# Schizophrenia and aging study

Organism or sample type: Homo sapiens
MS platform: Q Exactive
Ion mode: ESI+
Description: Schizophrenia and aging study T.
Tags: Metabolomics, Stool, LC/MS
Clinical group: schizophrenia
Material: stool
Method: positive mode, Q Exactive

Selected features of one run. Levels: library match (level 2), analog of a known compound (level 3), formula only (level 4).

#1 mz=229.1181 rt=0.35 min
70.0654 79 C4H8N+ (loss of C6H9NO4)
72.0810 54 C4H10N+ (loss of C6H7NO4)
81.0336 78 C5H5O+ (loss of C5H12N2O3)
84.0445 28 C4H6NO+ (loss of C6H11NO3)
86.0601 28 C4H8NO+ (loss of C6H9NO3)
98.0600 27 C5H8NO+ (loss of C5H9NO3)
100.0757 24 C5H10NO+ (loss of C5H7NO3)
112.0870 23
114.0663 25
142.0864 50 C7H12NO2+ (loss of C3H5NO2)
142.1228 43 C8H16NO+ (loss of C2HNO3)
182.0815 33 C9H12NO3+ (loss of CH5NO)
183.1131 39 C9H15N2O2+ (loss of CH2O2)
184.1084 30
194.0816 26 C10H12NO3+ (loss of H2O + NH3)
211.1078 26 C10H15N2O3+ (loss of H2O)
212.0920 32 C10H14NO4+ (loss of NH3)
229.1183 100 C10H17N2O4+ (precursor)
Interpretation: Ion formula C10H17N2O4+; adduct and structure open. Class: Carboxylic acids and derivatives.

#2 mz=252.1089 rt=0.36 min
101.0597 7
117.0547 9 C5H9O3+ (loss of C5H5N5)
136.0621 100 C5H6N5+ (loss of C5H8O3)
137.0460 24
137.0654 6
152.0707 6
252.1084 7 C10H14N5O3+ (precursor)
Interpretation: Level 3: C10H13N5O3 | [M+H]+ | Deoxyadenosine or isomer | Nc1ncnc2c1ncn2C1CC(O)C(CO)O1 Could also be cordycepin (Nc1ncnc2c1ncn2C1OC(CO)CC1O).

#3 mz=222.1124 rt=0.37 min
55.0547 6 C4H7+ (loss of C8H9NO3)
101.0597 11 C5H9O2+ (loss of C7H7NO)
123.0918 8
124.0759 4 C7H10NO+ (loss of C5H6O2)
162.0549 95 C9H8NO2+ (loss of C3H8O)
176.1071 12 C11H14NO+ (loss of CH2O2)
178.0864 19 C10H12NO2+ (loss of C2H4O)
194.1180 5 C11H16NO2+ (loss of CO)
206.0813 7 C11H12NO3+ (loss of CH4)
222.1124 100 C12H16NO3+ (precursor)
Interpretation: Ion formula C12H16NO3+; adduct and structure open.

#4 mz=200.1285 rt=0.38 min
70.0654 14 C4H8N+ (loss of C6H10O3)
84.0445 36 C4H6NO+ (loss of C6H12O2)
84.0808 51 C5H10N+ (loss of C5H8O3)
85.0648 9 C5H9O+ (loss of C5H9NO2)
86.0965 12 C5H12N+ (loss of C5H6O3)
110.0602 9 C6H8NO+ (loss of C4H10O2)
114.0551 27 C5H8NO2+ (loss of C5H10O)
128.0708 30 C6H10NO2+ (loss of C4H8O)
142.0500 70 C6H8NO3+ (loss of C4H10)
154.0500 10
154.0863 9 C8H12NO2+ (loss of C2H6O)
154.1227 79 C9H16NO+ (loss of CH2O2)
155.0816 9
156.0655 59 C7H10NO3+ (loss of C3H8)
171.0876 9
182.0816 15
184.0607 65
200.1284 100 C10H18NO3+ (precursor)
Interpretation: Ion formula C10H18NO3+; adduct and structure open.

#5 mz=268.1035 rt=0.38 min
137.0461 12 C5H5N4O+ (loss of C5H9NO3)
152.0567 100 C5H6N5O+ (loss of C5H8O3)
153.0600 6
211.1078 19
Interpretation: Ion C10H14N5O4+, likely [M+H]+ of C10H13N5O4; structure open. Class: Purine nucleosides.
Candidates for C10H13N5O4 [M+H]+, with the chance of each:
2'-Deoxyguanosine, N=c1nc(O)c2ncn(C3CC(O)C(CO)O3)c2[nH]1: 0.22
O=c1[nH]c(NC2CC(O)C(CO)O2)nc2nc[nH]c12: 0.06
other: 0.72
